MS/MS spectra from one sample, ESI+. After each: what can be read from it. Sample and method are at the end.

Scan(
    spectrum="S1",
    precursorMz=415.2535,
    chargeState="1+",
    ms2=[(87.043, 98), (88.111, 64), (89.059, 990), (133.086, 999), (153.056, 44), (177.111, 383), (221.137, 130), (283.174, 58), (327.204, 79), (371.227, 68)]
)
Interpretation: Ion C18H39O10+, likely [M+H]+ of C18H38O10; structure open. (p = 0.95). It comes off at 39 s.
Ranked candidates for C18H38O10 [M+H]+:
  Nonaethylene glycol, OCCOCCOCCOCCOCCOCCOCCOCCOCCO 0.30
  not listed 0.70

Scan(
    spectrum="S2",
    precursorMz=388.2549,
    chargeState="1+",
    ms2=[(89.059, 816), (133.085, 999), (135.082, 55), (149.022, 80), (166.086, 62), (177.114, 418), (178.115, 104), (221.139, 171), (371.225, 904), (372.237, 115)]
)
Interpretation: The ion is C16H38NO9+. Likely class: Organooxygen compounds. (p = 0.99). It comes off at 41 s.

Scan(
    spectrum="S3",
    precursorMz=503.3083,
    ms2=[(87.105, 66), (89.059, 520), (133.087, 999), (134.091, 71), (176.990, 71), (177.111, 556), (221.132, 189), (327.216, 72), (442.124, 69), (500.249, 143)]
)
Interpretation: No annotation. It comes off at 45 s.

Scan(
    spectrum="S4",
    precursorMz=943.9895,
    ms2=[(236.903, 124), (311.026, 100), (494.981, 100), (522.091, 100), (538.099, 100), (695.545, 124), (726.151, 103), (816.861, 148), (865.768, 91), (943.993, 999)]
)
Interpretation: Not annotated. It comes off at 72 s.

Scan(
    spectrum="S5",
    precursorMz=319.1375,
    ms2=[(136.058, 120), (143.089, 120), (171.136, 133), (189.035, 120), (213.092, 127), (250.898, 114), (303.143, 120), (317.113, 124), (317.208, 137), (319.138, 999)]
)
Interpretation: No confident match or formula. It comes off at 85 s.

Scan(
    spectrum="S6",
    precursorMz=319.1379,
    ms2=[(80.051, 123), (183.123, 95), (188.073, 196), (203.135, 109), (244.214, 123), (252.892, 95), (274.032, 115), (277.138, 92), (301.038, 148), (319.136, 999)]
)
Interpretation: Unknown. It comes off at 92 s.

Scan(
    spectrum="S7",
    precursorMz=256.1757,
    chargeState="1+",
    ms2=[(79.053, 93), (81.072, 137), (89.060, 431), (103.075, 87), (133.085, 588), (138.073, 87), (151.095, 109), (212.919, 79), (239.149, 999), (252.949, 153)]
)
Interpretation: The ion is C10H26NO6+. Another ion of the same compound would help confirm this. (p = 0.90). It comes off at 121 s.

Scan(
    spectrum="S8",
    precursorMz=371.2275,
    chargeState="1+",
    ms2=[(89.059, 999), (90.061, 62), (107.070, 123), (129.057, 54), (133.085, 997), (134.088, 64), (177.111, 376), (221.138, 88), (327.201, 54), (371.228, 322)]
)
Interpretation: The ion is C16H35O9+. (p = 0.99). It comes off at 135 s.

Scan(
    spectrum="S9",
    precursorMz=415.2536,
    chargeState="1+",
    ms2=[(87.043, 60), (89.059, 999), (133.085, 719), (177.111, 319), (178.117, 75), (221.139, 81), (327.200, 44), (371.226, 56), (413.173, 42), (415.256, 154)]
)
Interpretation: The ion is C18H39O10+. Likely class: Organooxygen compounds. (p = 0.99). It comes off at 136 s.

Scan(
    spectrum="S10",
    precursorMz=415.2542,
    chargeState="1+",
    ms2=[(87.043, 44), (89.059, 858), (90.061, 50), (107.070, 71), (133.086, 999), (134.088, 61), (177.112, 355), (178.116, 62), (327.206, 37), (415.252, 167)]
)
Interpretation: Fragments: 177.112 C8H17O4+, 133.086 C6H13O3+, 107.070 C4H11O3+, 89.059 C4H9O2+, 87.043 C4H7O2+. Level 2: Nonaethylene glycol | C18H38O10 | [M+H]+ | OCCOCCOCCOCCOCCOCCOCCOCCOCCO. It comes off at 139 s.

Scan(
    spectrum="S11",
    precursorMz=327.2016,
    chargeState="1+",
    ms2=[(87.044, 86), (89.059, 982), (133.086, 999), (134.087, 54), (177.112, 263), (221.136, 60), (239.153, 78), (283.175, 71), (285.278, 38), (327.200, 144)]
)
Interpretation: heptaethylene glycol, OCCOCCOCCOCCOCCOCCOCCO or a close isomer (C14H30O8, [M+H]+). Likely class: Organooxygen compounds. (p = 0.95). It comes off at 139 s.
Ranked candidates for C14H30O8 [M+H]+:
  heptaethylene glycol, OCCOCCOCCOCCOCCOCCOCCO 0.49
  not listed 0.51

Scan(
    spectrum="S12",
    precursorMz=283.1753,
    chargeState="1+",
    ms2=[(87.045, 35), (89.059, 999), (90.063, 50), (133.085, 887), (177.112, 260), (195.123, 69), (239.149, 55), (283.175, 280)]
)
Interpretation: [M+H]+, C12H26O7, OCCOCCOCCOCCOCCOCCO, Hexaethylene glycol [level 2]. (Organic oxygen compounds > Organooxygen compounds). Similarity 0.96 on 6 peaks. It comes off at 141 s.

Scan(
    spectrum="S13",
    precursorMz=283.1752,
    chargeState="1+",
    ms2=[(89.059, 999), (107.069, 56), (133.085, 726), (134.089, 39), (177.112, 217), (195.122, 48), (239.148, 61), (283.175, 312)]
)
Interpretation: [M+H]+, C12H26O7, O(CCOCCO)CCOCCOCCOCCO, Hexaethylene glycol [level 2]. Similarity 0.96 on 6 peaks. It comes off at 143 s.

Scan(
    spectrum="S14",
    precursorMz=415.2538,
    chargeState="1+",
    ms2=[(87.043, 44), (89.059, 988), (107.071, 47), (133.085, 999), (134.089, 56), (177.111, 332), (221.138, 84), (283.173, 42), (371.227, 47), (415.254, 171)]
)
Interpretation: Fragments: 133.085 C6H13O3+, 89.059 C4H9O2+. The ion is C18H39O10+. Likely class: Organooxygen compounds. (p = 0.99). It comes off at 145 s.

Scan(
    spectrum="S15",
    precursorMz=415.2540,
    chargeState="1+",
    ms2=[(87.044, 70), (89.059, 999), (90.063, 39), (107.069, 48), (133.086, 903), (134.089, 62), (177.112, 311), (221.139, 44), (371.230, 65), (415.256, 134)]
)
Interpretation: Assigned ions: 177.112 C8H17O4+, 133.086 C6H13O3+, 89.059 C4H9O2+, 87.044 C4H7O2+. The ion is C18H39O10+. Likely class: Organooxygen compounds. (p = 0.99). It comes off at 146 s.

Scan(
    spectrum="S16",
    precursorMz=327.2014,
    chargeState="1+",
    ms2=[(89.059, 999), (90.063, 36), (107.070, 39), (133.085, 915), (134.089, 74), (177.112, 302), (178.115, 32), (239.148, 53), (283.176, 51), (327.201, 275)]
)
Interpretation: Peaks explained: 177.112 C8H17O4+, 133.085 C6H13O3+, 89.059 C4H9O2+. The ion is C14H31O8+. Likely class: Organooxygen compounds. (p = 1.00). It comes off at 147 s.

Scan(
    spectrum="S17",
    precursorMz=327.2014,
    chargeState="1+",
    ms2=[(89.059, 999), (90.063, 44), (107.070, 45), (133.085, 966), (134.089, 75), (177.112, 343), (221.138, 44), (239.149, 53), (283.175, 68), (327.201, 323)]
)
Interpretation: The ion is C14H31O8+. Likely class: Organooxygen compounds. (p = 1.00). It comes off at 147 s.

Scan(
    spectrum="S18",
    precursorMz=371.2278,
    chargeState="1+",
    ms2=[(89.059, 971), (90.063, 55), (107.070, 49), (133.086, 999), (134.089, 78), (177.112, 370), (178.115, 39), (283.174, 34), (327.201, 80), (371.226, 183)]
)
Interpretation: Fragment formulas: 327.201 C14H31O8+, 177.112 C8H17O4+, 133.086 C6H13O3+, 107.070 C4H11O3+, 89.059 C4H9O2+. Best structure, with high confidence: Octaethylene glycol, OCCOCCOCCOCCOCCOCCOCCOCCO (C16H34O9, [M+H]+). Likely class: Organooxygen compounds. (p = 0.91). It comes off at 148 s.
Ranked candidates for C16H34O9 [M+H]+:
  Octaethylene glycol, OCCOCCOCCOCCOCCOCCOCCOCCO 0.91
  not listed 0.09

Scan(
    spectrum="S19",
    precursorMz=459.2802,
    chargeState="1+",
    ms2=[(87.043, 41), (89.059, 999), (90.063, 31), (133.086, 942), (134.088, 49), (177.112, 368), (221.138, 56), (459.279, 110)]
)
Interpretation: Fragments: 221.138 C10H21O5+, 177.112 C8H17O4+, 133.086 C6H13O3+, 89.059 C4H9O2+. Formula C20H42O11, ion [M+H]+. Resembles decaethylene glycol (OCCOCCOCCOCCOCCOCCOCCOCCOCCOCCO) but not peak for peak; possibly an isomer. (Organooxygen compounds). It comes off at 149 s.

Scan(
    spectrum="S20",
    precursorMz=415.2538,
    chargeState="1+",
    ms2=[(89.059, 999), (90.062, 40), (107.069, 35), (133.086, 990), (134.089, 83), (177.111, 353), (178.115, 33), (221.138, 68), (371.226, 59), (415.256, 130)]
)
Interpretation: The ion is C18H39O10+. Likely class: Organooxygen compounds. (p = 0.99). It comes off at 150 s.

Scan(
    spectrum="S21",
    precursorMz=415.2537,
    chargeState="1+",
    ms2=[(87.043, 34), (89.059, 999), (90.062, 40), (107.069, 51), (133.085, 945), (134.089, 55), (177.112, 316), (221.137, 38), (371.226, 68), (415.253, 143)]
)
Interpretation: The ion is C18H39O10+. Likely class: Organooxygen compounds. (p = 0.99). It comes off at 150 s.

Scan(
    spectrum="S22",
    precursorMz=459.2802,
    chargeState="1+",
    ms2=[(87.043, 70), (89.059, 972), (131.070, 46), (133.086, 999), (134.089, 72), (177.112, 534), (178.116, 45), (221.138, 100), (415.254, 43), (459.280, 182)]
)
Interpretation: [M+H]+ of decaethylene glycol (C20H42O11); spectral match. OCCOCCOCCOCCOCCOCCOCCOCCOCCOCCO. Compound class: Organic oxygen compounds > Organooxygen compounds. It comes off at 154 s.

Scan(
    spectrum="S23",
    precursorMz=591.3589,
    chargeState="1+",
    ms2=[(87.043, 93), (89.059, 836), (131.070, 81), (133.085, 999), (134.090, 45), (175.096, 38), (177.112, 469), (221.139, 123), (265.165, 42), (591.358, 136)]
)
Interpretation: [M+H]+ of HO-PEG13-OH (C26H54O14); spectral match. OCCOCCOCCOCCOCCOCCOCCOCCOCCOCCOCCOCCOCCO. It comes off at 156 s.

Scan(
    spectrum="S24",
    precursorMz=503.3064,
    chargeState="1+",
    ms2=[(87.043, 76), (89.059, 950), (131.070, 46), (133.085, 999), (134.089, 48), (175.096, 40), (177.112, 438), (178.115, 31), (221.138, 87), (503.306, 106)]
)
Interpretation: [M+H]+, C22H46O12, OCCOCCOCCOCCOCCOCCOCCOCCOCCOCCOCCO, undecaethylene glycol [level 2]. It comes off at 156 s.

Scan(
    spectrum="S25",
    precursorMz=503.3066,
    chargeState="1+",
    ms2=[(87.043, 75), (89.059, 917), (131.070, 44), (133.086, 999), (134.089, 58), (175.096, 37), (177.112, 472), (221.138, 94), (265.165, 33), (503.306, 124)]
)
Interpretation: undecaethylene glycol, C22H46O12, [M+H]+, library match (level 2). SMILES C(COCCOCCOCCOCCOCCOCCO)OCCOCCOCCOCCO. Compound class: Organooxygen compounds. It comes off at 158 s.

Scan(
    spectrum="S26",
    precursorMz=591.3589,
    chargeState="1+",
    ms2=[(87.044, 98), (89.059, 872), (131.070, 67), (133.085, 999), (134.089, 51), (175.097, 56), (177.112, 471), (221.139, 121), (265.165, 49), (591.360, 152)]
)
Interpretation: Neutral formula C26H54O14 ([M+H]+); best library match HO-PEG13-OH, SMILES OCCOCCOCCOCCOCCOCCOCCOCCOCCOCCOCCOCCOCCO. It comes off at 159 s.

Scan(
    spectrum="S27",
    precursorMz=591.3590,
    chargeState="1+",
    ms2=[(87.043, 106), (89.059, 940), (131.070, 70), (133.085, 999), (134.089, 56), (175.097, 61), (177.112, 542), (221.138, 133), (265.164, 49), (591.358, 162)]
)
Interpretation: Peaks explained: 221.138 C10H21O5+, 177.112 C8H17O4+, 133.085 C6H13O3+, 89.059 C4H9O2+. [M+H]+ of HO-PEG13-OH (C26H54O14); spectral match. OCCOCCOCCOCCOCCOCCOCCOCCOCCOCCOCCOCCOCCO. It comes off at 160 s.

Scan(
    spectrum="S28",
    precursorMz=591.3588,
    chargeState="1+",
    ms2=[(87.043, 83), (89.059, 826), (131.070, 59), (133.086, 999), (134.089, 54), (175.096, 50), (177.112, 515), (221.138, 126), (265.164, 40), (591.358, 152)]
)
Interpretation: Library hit: HO-PEG13-OH; C26H54O14; [M+H]+; C(COCCOCCOCCOCCOCCO)OCCOCCOCCOCCOCCOCCOCCO. It comes off at 162 s.

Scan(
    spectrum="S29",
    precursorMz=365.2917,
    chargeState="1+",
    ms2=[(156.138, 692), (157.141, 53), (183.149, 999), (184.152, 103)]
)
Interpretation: The ion is C20H37N4O2+. (p = 0.97). It comes off at 172 s.

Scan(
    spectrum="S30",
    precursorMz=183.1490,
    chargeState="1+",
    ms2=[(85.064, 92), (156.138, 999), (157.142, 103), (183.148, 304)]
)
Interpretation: Ion C10H19N2O+, likely [M+H]+ of C10H18N2O; structure open. (p = 0.97). It comes off at 173 s.

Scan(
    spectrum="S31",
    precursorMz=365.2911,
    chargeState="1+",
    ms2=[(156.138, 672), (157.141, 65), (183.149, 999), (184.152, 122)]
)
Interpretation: The ion is C20H37N4O2+. (p = 0.97). It comes off at 173 s.

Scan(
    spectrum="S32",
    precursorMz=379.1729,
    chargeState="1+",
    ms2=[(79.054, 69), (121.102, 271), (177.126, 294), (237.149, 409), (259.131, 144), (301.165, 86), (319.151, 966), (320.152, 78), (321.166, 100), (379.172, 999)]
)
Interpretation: Ion C18H28NaO7+, likely [M+Na]+ of C18H28O7; structure open. Likely class: Carboxylic acids and derivatives. (p = 0.97). It comes off at 212 s.

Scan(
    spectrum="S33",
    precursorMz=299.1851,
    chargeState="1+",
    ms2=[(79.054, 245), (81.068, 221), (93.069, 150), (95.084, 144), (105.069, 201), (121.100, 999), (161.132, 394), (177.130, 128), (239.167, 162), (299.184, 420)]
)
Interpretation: Peaks explained: 161.132 C12H17+, 121.100 C9H13+, 79.054 C6H7+. The ion is C16H27O5+. (p = 0.91). It comes off at 216 s.

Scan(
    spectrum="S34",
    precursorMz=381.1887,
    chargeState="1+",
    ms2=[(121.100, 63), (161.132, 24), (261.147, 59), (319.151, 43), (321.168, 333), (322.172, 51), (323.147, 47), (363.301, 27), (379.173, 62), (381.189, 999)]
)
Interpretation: Main product ions: 321.168 C18H25O5+, 261.147 C16H21O3+, 161.132 C12H17+, 121.100 C9H13+. Ion C18H30NaO7+, likely [M+Na]+ of C18H30O7; structure open. Likely class: Carboxylic acids and derivatives. (p = 0.95). It comes off at 217 s.
Ranked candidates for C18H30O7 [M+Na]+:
  2-[6-(2,4-diacetyloxybutyl)-3-methyloxan-2-yl]ethyl acetate, CC(=O)OCCC(CC1CCC(C)C(CCOC(C)=O)O1)OC(C)=O 0.18
  not listed 0.82

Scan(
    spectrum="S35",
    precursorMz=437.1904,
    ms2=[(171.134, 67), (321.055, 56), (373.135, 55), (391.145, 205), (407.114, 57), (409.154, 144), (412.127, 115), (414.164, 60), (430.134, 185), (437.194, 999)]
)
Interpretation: Unknown. It comes off at 245 s.

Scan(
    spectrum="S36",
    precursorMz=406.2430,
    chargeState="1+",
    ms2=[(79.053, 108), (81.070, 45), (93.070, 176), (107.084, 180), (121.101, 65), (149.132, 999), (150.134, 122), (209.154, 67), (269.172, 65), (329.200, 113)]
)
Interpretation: Ion C19H36NO8+, likely [M+NH4]+ of C19H32O8; structure open. Likely class: Carboxylic acids and derivatives. Another ion of the same compound would help confirm this. (p = 0.91). It comes off at 246 s.

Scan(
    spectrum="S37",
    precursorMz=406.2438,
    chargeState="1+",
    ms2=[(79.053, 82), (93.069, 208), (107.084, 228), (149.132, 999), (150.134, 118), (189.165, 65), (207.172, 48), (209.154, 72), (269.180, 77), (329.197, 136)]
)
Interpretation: Ion C19H36NO8+, likely [M+NH4]+ of C19H32O8; structure open. Likely class: Carboxylic acids and derivatives. Another ion of the same compound would help confirm this. (p = 0.92). It comes off at 247 s.

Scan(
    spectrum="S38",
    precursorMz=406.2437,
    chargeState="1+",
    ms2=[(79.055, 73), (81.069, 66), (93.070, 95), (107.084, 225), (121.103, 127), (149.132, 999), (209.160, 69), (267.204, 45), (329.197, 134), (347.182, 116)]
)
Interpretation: Ion C19H36NO8+, likely [M+NH4]+ of C19H32O8; structure open. Likely class: Carboxylic acids and derivatives. Another ion of the same compound would help confirm this. (p = 0.92). It comes off at 248 s.

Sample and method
Organism: Homo sapiens
Mass spectrometer: maXis
Extract: 90% ethanol-water
Material: feces (swab extract)
Data set: AMG Veg 500 09222016
Accession: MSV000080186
